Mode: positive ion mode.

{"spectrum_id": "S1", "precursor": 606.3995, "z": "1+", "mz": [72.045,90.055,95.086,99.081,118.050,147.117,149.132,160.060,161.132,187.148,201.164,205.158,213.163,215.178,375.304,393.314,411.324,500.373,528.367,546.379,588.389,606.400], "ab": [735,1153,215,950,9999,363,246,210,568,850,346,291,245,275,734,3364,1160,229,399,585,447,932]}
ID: Ion formula probably C34H56NO8+. Confidence 0.51. Retention 351 s.

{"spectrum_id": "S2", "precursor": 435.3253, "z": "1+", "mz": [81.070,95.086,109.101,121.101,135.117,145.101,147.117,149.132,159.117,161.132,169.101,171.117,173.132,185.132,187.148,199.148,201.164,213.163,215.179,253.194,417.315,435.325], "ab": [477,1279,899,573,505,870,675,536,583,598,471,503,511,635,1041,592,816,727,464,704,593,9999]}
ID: Composition C30H43O2+; not identified further. Confidence 1.00. Retention 345 s.

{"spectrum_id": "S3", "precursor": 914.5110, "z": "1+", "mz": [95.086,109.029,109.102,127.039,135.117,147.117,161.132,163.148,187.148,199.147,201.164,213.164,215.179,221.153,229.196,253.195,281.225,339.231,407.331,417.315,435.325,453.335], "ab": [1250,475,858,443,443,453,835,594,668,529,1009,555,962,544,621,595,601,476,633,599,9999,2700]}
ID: Likely formula C46H72O17 ([M+NH4]+, ion C46H76NO17+). Confidence 0.92. Retention 354 s.

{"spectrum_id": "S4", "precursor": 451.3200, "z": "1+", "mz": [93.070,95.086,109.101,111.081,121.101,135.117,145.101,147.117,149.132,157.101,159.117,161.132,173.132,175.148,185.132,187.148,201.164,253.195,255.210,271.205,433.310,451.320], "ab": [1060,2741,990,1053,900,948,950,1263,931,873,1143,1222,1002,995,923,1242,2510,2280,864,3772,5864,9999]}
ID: Composition C30H43O3+; not identified further. Confidence 1.00. Retention 346 s.

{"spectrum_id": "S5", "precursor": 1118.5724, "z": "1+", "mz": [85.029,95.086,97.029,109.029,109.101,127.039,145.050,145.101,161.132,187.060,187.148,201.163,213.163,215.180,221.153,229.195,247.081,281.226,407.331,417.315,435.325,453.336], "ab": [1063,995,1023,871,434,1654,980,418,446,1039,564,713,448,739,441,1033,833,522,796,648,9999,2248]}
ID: Likely formula C54H84O23 ([M+NH4]+, ion C54H88NO23+). Confidence 0.94. Retention 363 s.

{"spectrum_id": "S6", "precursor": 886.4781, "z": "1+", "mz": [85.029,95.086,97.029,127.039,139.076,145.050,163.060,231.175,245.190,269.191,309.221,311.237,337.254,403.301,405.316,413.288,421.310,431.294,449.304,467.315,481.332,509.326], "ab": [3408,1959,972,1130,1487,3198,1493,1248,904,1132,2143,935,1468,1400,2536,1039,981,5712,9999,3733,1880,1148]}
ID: Likely formula C44H68O17 ([M+NH4]+, ion C44H72NO17+). Confidence 0.99. Retention 365 s.

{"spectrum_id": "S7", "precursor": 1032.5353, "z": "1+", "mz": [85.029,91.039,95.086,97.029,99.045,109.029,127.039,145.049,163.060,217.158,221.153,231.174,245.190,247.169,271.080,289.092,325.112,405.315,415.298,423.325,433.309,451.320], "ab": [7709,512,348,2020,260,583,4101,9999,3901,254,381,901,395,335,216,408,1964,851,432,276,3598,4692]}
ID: Likely formula C50H78O21 ([M+NH4]+, ion C50H82NO21+). Confidence 0.98. Retention 365 s.

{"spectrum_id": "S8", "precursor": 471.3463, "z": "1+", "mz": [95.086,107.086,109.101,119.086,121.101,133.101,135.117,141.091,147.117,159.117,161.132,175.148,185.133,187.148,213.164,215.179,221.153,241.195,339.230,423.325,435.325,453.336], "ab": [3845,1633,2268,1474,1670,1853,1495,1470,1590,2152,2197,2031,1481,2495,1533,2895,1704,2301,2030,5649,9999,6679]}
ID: Likely formula C30H46O4 ([M+H]+, ion C30H47O4+). Class: Prenol lipids. Confidence 0.72. Retention 362 s.

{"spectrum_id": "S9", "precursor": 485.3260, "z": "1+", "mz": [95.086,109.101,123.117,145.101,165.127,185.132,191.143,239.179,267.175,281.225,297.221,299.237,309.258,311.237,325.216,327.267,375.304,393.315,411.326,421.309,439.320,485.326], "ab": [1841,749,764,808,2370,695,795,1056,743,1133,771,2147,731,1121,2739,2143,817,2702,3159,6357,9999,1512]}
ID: Composition C30H45O5+; not identified further. Confidence 0.99. Retention 347 s.

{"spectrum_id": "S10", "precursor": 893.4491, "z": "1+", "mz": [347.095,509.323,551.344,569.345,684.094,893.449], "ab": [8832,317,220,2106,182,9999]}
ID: Composition C44H70NaO17+; not identified further. Confidence 0.91. Retention 346 s.

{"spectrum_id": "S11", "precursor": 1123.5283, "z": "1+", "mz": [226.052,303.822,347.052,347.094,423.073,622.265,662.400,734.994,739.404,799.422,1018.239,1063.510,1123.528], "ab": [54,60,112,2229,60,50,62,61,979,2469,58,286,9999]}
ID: Composition C54H84NaO23+; not identified further. Confidence 0.94. Retention 365 s.

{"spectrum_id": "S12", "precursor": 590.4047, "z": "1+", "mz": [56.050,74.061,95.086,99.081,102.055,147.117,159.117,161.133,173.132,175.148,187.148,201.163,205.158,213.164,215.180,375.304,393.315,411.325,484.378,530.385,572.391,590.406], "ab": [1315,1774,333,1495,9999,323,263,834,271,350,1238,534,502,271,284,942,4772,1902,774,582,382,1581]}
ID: Likely formula C34H55NO7 ([M+H]+, ion C34H56NO7+). Confidence 0.83. Retention 356 s.

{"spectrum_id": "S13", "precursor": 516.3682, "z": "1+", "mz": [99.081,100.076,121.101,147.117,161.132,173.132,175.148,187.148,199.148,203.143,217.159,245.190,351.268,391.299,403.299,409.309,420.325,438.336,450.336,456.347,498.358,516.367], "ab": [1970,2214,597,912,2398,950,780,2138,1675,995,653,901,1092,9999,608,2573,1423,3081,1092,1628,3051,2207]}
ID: Composition C31H50NO5+; not identified further. Confidence 0.99. Retention 357 s.

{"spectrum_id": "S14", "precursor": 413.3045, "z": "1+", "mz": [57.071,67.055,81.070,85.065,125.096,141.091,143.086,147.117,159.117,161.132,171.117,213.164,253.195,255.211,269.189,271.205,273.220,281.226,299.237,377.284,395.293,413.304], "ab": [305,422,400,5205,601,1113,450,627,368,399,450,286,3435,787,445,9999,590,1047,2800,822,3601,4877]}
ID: Composition C27H41O3+; not identified further. Confidence 0.99. Retention 347 s.

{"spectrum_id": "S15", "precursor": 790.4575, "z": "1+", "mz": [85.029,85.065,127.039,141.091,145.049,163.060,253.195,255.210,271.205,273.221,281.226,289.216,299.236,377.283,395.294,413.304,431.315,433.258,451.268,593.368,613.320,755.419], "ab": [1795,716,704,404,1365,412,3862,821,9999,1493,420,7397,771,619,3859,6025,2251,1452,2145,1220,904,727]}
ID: Likely formula C39H64O15 ([M+NH4]+, ion C39H68NO15+). Class: Steroids and steroid derivatives. Confidence 1.00. Retention 345 s.

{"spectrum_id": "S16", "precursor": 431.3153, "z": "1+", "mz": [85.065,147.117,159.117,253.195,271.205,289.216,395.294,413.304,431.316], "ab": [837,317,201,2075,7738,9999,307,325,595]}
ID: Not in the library, but it fragments like Chlorogenin (CC1CCC2(OC1)OC1CC3C4CC(O)C5CC(O)CCC5(C)C4CCC3(C)C1C2C) offset by -2.0157 = -H2. So [M+H]+ of C27H42O4. Likely change: two fewer hydrogens (one more ring or double bond). The link is tentative. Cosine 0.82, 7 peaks. Possibly an in-source product of S15. Retention 345 s.

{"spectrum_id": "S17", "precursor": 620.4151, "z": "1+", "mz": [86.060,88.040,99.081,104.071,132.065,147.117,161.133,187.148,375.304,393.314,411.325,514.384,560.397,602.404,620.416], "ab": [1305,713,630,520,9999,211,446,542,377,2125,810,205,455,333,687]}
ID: Ion formula probably C35H58NO8+. Confidence 0.57. Retention 356 s.

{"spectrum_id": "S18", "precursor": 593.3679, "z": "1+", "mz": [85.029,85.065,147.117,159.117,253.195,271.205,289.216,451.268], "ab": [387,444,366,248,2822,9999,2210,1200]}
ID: Likely formula C33H52O9 ([M+H]+, ion C33H53O9+). Confidence 0.98. Retention 346 s.

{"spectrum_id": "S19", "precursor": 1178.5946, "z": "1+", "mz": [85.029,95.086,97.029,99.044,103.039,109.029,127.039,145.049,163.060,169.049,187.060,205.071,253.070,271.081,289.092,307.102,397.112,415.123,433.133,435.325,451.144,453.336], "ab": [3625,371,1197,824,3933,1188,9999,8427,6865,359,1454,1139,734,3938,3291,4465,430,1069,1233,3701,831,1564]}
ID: Likely formula C56H88O25 ([M+NH4]+, ion C56H92NO25+). Confidence 0.96. Retention 361 s.

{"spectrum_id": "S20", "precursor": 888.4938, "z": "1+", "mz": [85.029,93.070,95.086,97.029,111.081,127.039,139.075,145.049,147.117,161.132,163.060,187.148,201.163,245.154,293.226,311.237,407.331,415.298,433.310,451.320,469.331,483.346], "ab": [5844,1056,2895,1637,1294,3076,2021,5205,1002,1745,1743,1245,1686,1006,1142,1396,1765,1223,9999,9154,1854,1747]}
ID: Likely formula C44H70O17 ([M+NH4]+, ion C44H74NO17+). Confidence 0.99. Retention 346 s.

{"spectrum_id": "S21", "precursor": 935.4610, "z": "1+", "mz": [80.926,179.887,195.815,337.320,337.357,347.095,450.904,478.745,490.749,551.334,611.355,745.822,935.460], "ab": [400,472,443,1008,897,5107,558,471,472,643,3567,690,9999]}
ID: Composition C46H72NaO18+; not identified further. Confidence 0.97. Retention 360 s.
Structure candidates for C46H72O18 [M+Na]+, most likely first: C=C1CCC2(C(=O)OC3OC(COC4OC(CO)C(O)C(O)C4O)C(O)C(O)C3O)CCC3(C)C(=CCC4C5(C)CCC(OC6OCC(O)C(O)C6O)C(C)(CO)C5CCC43C)C2C1 0.10; other 0.90

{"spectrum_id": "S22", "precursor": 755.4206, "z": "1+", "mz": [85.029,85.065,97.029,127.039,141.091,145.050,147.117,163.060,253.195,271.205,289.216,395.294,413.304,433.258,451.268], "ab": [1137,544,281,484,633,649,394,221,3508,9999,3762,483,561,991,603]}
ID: Composition C39H63O14+; not identified further. Confidence 0.99. Retention 346 s.

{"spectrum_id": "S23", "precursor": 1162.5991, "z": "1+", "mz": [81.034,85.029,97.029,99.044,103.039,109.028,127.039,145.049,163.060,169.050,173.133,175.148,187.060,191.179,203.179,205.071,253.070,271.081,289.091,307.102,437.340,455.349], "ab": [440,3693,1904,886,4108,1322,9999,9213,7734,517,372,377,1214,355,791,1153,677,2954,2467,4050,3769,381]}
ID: Likely formula C56H88O24 ([M+NH4]+, ion C56H92NO24+). Confidence 0.98. Retention 362 s.

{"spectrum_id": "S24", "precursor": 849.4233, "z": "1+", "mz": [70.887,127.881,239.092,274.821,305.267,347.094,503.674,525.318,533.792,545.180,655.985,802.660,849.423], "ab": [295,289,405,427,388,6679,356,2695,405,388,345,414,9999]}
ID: Composition C42H66NaO16+; not identified further. Confidence 0.91. Retention 348 s.

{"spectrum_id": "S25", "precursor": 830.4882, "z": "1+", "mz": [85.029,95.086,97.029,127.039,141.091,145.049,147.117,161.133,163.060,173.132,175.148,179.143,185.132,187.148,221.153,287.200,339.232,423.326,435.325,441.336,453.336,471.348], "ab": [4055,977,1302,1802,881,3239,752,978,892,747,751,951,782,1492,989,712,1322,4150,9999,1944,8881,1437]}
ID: Likely formula C42H68O15 ([M+NH4]+, ion C42H72NO15+). Confidence 0.97. Retention 363 s.

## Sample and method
Sample origin: Hechtia texensis
MS platform: Orbitrap Fusion
Run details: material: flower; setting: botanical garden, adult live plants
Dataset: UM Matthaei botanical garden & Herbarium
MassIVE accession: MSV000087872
